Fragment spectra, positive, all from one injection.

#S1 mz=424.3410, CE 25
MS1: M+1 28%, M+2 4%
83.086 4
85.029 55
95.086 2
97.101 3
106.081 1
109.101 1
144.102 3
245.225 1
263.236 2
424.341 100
The ion is C25H46NO4+. Likely class: Fatty Acyls. Estimated probability 1.00. Elutes at 1.8 min.
Peak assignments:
- 83.086 = C6H11+
- 85.029 = C4H5O2+
- 97.101 = C7H13+
- 144.102 = C7H14NO2+
- 424.341 = precursor

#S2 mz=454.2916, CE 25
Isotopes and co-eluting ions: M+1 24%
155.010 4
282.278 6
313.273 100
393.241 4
lysophosphatidylethanolamine; LPE 16:0; C21H44NO7P; [M+H]+. Elutes at 2.1 min.

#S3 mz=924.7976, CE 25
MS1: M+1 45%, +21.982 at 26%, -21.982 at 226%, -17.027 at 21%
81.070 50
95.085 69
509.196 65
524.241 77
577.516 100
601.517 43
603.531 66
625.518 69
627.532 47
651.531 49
Formula only (level 4): ion C59H106NO6+; adduct uncertain. Elutes at 2.5 min.
Peak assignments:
- 81.070 = C6H9+
- 95.085 = C7H11+
- 625.518 = C41H69O4+

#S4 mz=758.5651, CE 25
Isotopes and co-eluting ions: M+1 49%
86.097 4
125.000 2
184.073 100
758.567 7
[M+H]+ of PC 34:2, C42H80NO8P. Estimated probability 0.99. Elutes at 3.0 min.
Peak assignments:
- 86.097 = C5H12N+
- 184.073 = C5H15NO4P+
- 758.567 = precursor

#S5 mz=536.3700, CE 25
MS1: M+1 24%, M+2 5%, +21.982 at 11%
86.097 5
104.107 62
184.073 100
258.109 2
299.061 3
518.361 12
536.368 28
[M+H]+ of LPC 19:1, C27H54NO7P (rule-based lipid annotation). Elutes at 2.4 min.
Peak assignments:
- 86.097 = C5H12N+
- 104.107 = C5H14NO+
- 184.073 = C5H15NO4P+
- 518.361 = C27H53NO6P+ (H2O lost)
- 536.368 = precursor

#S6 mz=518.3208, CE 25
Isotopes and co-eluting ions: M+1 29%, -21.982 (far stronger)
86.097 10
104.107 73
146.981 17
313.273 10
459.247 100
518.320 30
C24H50NO7P, seen as [M+Na]+: LPC 16:0. (lysophosphatidylcholine). Elutes at 1.9 min.
Peak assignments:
- 86.097 = C5H12N+
- 104.107 = C5H14NO+
- 146.981 = C2H5NaO4P+
- 459.247 = C21H41NaO7P+ (C3H9N lost)
- 518.320 = precursor

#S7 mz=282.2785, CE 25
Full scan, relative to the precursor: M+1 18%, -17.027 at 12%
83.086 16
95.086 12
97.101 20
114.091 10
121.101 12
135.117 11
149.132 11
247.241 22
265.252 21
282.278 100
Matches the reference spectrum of FA 18:1 amide: C18H35NO, ion [M+H]+. (fatty acid amide). Elutes at 3.2 min.
Peak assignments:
- 83.086 = C6H11+
- 95.086 = C7H11+
- 97.101 = C7H13+
- 114.091 = C6H12NO+
- 121.101 = C9H13+
- 135.117 = C10H15+
- 149.132 = C11H17+
- 247.241 = C18H31+ (H2O + NH3 lost)
- 282.278 = precursor

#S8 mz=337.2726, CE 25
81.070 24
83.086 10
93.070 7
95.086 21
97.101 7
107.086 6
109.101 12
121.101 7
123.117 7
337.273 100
The ion is C21H37O3+. Estimated probability 1.00. Elutes at 1.7 min.
Peak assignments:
- 81.070 = C6H9+
- 83.086 = C6H11+
- 93.070 = C7H9+
- 95.086 = C7H11+
- 97.101 = C7H13+
- 107.086 = C8H11+
- 109.101 = C8H13+
- 121.101 = C9H13+
- 123.117 = C9H15+
- 337.273 = precursor

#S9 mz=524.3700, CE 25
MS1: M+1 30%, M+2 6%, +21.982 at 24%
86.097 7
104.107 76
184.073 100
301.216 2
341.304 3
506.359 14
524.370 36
Level 3: LPC 18:0 | C26H54NO7P | [M+H]+. Elutes at 2.8 min.
Peak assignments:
- 86.097 = C5H12N+
- 104.107 = C5H14NO+
- 184.073 = C5H15NO4P+
- 506.359 = C26H53NO6P+ (H2O lost)
- 524.370 = precursor

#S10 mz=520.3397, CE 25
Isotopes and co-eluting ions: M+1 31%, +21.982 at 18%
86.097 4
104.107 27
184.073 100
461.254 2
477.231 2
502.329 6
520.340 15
lysophosphatidylcholine; LPC 18:2; C26H50NO7P; [M+H]+. Elutes at 2.8 min.
Peak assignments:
- 104.107 = C5H14NO+
- 184.073 = C5H15NO4P+
- 502.329 = C26H49NO6P+ (H2O lost)
- 520.340 = precursor

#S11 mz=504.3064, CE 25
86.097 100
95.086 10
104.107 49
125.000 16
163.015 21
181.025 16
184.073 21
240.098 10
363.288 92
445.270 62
The ion is C25H47NO7P+. Likely class: Glycerophospholipids. Estimated probability 0.91. Elutes at 2.0 min.
Peak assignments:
- 86.097 = C5H12N+
- 95.086 = C7H11+
- 104.107 = C5H14NO+
- 125.000 = C2H6O4P+
- 163.015 = C5H8O4P+
- 181.025 = C5H10O5P+
- 184.073 = C5H15NO4P+

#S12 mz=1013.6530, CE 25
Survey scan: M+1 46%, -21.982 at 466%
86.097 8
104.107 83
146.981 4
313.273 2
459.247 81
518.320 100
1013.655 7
The ion is C48H100N2NaO14P2+. Likely class: Glycerophospholipids. Estimated probability 0.99. Elutes at 2.0 min.
Peak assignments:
- 86.097 = C5H12N+
- 104.107 = C5H14NO+
- 146.981 = C2H5NaO4P+
- 1013.655 = precursor

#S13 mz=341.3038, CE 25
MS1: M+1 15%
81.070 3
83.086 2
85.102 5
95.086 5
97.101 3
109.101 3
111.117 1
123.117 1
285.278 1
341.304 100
The ion is C21H41O3+. Likely class: Glycerolipids. Estimated probability 1.00. Elutes at 2.9 min.
Peak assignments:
- 81.070 = C6H9+
- 83.086 = C6H11+
- 85.102 = C6H13+
- 95.086 = C7H11+
- 97.101 = C7H13+
- 109.101 = C8H13+
- 111.117 = C8H15+
- 123.117 = C9H15+
- 341.304 = precursor

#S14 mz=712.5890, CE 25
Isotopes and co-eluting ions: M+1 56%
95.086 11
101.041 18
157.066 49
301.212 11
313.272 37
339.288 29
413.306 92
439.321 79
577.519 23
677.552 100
DG 18:1_24:6, C45H74O5, [M+NH4]+; diacylglycerol by its class-specific fragments. Elutes at 3.0 min.
Peak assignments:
- 95.086 = C7H11+
- 413.306 = C27H41O3+
- 439.321 = C29H43O3+
- 577.519 = C37H69O4+
- 677.552 = C45H73O4+ (H2O + NH3 lost)

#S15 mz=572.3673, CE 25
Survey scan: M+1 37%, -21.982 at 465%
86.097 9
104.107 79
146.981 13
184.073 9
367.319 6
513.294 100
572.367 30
Likely formula C28H56NO7P ([M+Na]+, ion C28H56NNaO7P+). Likely class: Glycerophospholipids. Estimated probability 0.97. Elutes at 2.9 min.
Peak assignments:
- 86.097 = C5H12N+
- 104.107 = C5H14NO+
- 146.981 = C2H5NaO4P+
- 367.319 = C21H44NaO3+
- 513.294 = C25H47NaO7P+ (C3H9N lost)
- 572.367 = precursor

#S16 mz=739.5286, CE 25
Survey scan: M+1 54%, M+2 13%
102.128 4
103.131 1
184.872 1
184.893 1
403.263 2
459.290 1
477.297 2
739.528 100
Unknown. Elutes at 2.5 min.

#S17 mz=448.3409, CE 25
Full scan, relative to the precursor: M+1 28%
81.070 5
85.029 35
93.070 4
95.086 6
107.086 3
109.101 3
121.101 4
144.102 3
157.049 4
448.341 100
Level 3: CAR 20:4 | C27H45NO4 | [M+H]+. Elutes at 1.7 min.
Peak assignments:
- 81.070 = C6H9+
- 85.029 = C4H5O2+
- 93.070 = C7H9+
- 95.086 = C7H11+
- 107.086 = C8H11+
- 109.101 = C8H13+
- 121.101 = C9H13+
- 144.102 = C7H14NO2+
- 157.049 = C7H9O4+
- 448.341 = precursor

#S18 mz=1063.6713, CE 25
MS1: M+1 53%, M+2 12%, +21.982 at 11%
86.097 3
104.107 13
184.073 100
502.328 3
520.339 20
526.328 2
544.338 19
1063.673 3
Not annotated. Elutes at 1.6 min.

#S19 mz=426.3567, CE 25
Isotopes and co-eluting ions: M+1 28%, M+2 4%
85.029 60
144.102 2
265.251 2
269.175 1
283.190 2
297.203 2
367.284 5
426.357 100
The ion is C25H48NO4+. Likely class: Fatty Acyls. Estimated probability 1.00. Elutes at 2.1 min.
Peak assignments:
- 85.029 = C4H5O2+
- 367.284 = C22H39O4+ (C3H9N lost)
- 426.357 = precursor

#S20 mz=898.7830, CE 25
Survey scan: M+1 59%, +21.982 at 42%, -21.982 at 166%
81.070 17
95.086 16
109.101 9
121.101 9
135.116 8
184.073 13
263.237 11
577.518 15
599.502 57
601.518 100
triacylglycerol; TG 54:5; C57H100O6; [M+NH4]+. Elutes at 2.9 min.
Peak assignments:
- 81.070 = C6H9+
- 95.086 = C7H11+
- 109.101 = C8H13+
- 121.101 = C9H13+
- 263.237 = C18H31O+
- 577.518 = C37H69O4+
- 599.502 = C39H67O4+
- 601.518 = C39H69O4+

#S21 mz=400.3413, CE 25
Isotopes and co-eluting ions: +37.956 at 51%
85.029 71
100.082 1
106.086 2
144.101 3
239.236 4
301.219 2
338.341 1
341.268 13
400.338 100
Fragments are those of a acylcarnitine. Mass fits CAR 16:0, C23H45NO4, as [M+H]+. Elutes at 2.8 min.
Peak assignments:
- 85.029 = C4H5O2+
- 239.236 = C16H31O+
- 341.268 = C20H37O4+ (C3H9N lost)
- 400.338 = precursor

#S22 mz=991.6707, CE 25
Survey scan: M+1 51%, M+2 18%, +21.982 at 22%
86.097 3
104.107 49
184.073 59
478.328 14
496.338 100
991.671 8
The ion is C48H101N2O14P2+. Likely class: Glycerophospholipids. Estimated probability 0.99. Elutes at 2.0 min.
Peak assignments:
- 104.107 = C5H14NO+
- 184.073 = C5H15NO4P+
- 478.328 = C24H49NO6P+
- 991.671 = precursor

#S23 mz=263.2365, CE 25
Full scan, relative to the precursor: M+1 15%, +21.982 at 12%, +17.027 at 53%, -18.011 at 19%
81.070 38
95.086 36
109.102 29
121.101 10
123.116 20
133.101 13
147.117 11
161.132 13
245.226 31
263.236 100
The ion is C18H31O+. Likely class: Fatty Acyls. Estimated probability 1.00. Elutes at 2.5 min.
Peak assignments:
- 81.070 = C6H9+
- 95.086 = C7H11+
- 109.102 = C8H13+
- 121.101 = C9H13+
- 123.116 = C9H15+
- 133.101 = C10H13+
- 147.117 = C11H15+
- 161.132 = C12H17+
- 245.226 = C18H29+ (H2O lost)
- 263.236 = precursor

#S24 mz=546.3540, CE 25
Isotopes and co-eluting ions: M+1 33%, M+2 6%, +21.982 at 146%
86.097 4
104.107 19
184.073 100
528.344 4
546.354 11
LPC 20:3, C28H52NO7P, [M+H]+; lysophosphatidylcholine by its class-specific fragments. Elutes at 1.8 min.
Peak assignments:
- 86.097 = C5H12N+
- 104.107 = C5H14NO+
- 184.073 = C5H15NO4P+
- 528.344 = C28H51NO6P+ (H2O lost)
- 546.354 = precursor

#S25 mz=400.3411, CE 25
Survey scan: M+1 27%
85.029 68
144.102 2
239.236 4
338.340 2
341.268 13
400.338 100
Lipid: CAR 16:0 (C23H45NO4, [M+H]+). Elutes at 2.0 min.
Peak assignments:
- 85.029 = C4H5O2+
- 341.268 = C20H37O4+ (C3H9N lost)
- 400.338 = precursor

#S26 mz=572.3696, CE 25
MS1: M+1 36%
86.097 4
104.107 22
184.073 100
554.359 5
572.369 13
Fragments are those of a lysophosphatidylcholine. Mass fits LPC 22:4, C30H54NO7P, as [M+H]+. Double-bond position and branching are not determined. Elutes at 2.1 min.
Peak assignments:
- 86.097 = C5H12N+
- 104.107 = C5H14NO+
- 184.073 = C5H15NO4P+
- 572.369 = precursor

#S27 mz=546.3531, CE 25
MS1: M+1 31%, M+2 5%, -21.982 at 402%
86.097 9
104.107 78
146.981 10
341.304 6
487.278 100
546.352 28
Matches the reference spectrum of LPC 18:0: C26H54NO7P, ion [M+Na]+. Elutes at 2.9 min.
Peak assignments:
- 86.097 = C5H12N+
- 104.107 = C5H14NO+
- 146.981 = C2H5NaO4P+
- 487.278 = C23H45NaO7P+ (C3H9N lost)
- 546.352 = precursor

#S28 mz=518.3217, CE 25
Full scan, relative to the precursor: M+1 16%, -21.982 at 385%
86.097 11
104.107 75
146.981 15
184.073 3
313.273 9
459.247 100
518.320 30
[M+Na]+ of LPC 16:0, C24H50NO7P; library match, given at the level the spectrum supports. Branching and the place of the chain on the backbone are not determined. (lysophosphatidylcholine). Elutes at 2.8 min.
Peak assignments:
- 86.097 = C5H12N+
- 104.107 = C5H14NO+
- 146.981 = C2H5NaO4P+
- 459.247 = C21H41NaO7P+ (C3H9N lost)
- 518.320 = precursor

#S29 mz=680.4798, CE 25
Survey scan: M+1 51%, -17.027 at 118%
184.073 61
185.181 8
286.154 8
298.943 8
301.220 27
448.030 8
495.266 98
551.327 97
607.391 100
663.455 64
The ion is C42H67NO4P+. Likely class: Organic phosphoric acids and derivatives. Estimated probability 0.91. Elutes at 2.9 min.
Peak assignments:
- 184.073 = C5H15NO4P+
- 495.266 = C30H40O4P+
- 551.327 = C34H48O4P+
- 607.391 = C38H56O4P+ (C4H11N lost)
- 663.455 = C42H64O4P+ (NH3 lost)

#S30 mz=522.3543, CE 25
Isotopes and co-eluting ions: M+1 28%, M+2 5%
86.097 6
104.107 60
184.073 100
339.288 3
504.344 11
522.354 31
Fragments are those of a lysophosphatidylcholine. Mass fits LPC 18:1, C26H52NO7P, as [M+H]+. Elutes at 2.1 min.
Peak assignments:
- 86.097 = C5H12N+
- 104.107 = C5H14NO+
- 184.073 = C5H15NO4P+
- 504.344 = C26H51NO6P+ (H2O lost)
- 522.354 = precursor

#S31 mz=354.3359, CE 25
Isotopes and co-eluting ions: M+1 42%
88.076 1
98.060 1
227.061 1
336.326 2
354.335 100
The ion is C22H44NO2+. Estimated probability 0.99. Elutes at 1.7 min.
Peak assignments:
- 88.076 = C4H10NO+
- 98.060 = C5H8NO+
- 336.326 = C22H42NO+ (H2O lost)
- 354.335 = precursor

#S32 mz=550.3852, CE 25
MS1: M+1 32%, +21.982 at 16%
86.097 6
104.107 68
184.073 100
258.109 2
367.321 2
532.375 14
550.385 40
[M+H]+ of LPC 20:1, C28H56NO7P (rule-based lipid annotation). Elutes at 2.8 min.
Peak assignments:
- 86.097 = C5H12N+
- 104.107 = C5H14NO+
- 184.073 = C5H15NO4P+
- 532.375 = C28H55NO6P+ (H2O lost)
- 550.385 = precursor

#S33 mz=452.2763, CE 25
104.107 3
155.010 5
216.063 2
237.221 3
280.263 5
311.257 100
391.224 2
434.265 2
[M+H]+ of LPE 16:1, C21H42NO7P (rule-based lipid annotation). Elutes at 1.7 min.
Peak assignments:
- 155.010 = C3H8O5P+
- 280.263 = C18H34NO+

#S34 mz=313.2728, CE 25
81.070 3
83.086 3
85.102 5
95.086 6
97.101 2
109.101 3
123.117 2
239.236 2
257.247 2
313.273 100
The ion is C19H37O3+. Likely class: Glycerolipids. Possibly formed in the source. Estimated probability 1.00. Elutes at 2.1 min.
Peak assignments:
- 81.070 = C6H9+
- 83.086 = C6H11+
- 85.102 = C6H13+
- 95.086 = C7H11+
- 97.101 = C7H13+
- 109.101 = C8H13+
- 123.117 = C9H15+
- 313.273 = precursor

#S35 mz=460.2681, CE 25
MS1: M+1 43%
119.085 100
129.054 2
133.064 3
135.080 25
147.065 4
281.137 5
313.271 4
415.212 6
No annotation. Elutes at 2.9 min.

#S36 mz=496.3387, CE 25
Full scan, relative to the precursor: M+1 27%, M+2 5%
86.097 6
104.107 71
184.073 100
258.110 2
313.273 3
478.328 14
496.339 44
Lipid: LPC 16:0 (C24H50NO7P, [M+H]+). Elutes at 2.0 min.
Peak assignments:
- 86.097 = C5H12N+
- 104.107 = C5H14NO+
- 184.073 = C5H15NO4P+
- 478.328 = C24H49NO6P+ (H2O lost)
- 496.339 = precursor

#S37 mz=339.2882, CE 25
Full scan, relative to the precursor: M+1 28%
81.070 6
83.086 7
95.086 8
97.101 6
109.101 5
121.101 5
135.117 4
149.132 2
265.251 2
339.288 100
The ion is C21H39O3+. Possibly formed in the source. Estimated probability 1.00. Elutes at 2.2 min.
Peak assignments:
- 81.070 = C6H9+
- 83.086 = C6H11+
- 95.086 = C7H11+
- 97.101 = C7H13+
- 109.101 = C8H13+
- 121.101 = C9H13+
- 135.117 = C10H15+
- 149.132 = C11H17+
- 339.288 = precursor

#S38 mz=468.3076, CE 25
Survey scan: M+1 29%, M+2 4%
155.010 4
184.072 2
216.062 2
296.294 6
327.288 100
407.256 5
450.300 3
Fragments are those of a lysophosphatidylethanolamine. Mass fits LPE 17:0, C22H46NO7P, as [M+H]+. Elutes at 2.5 min.
Peak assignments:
- 155.010 = C3H8O5P+
- 407.256 = C20H40O6P+ (C2H7NO lost)

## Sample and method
Organism or sample type: Mus musculus
MS platform: Thermo Q Exactive Plus Orbitrap
Study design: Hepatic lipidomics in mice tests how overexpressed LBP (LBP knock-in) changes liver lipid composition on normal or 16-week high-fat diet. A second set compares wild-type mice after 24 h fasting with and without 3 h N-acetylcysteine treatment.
Sample metadata: method: positive mode, reversed phase C18; genotype: wild type; material: liver; time: 3 h NAC; treatment: 24 h fasting then N-acetylcysteine
Dataset: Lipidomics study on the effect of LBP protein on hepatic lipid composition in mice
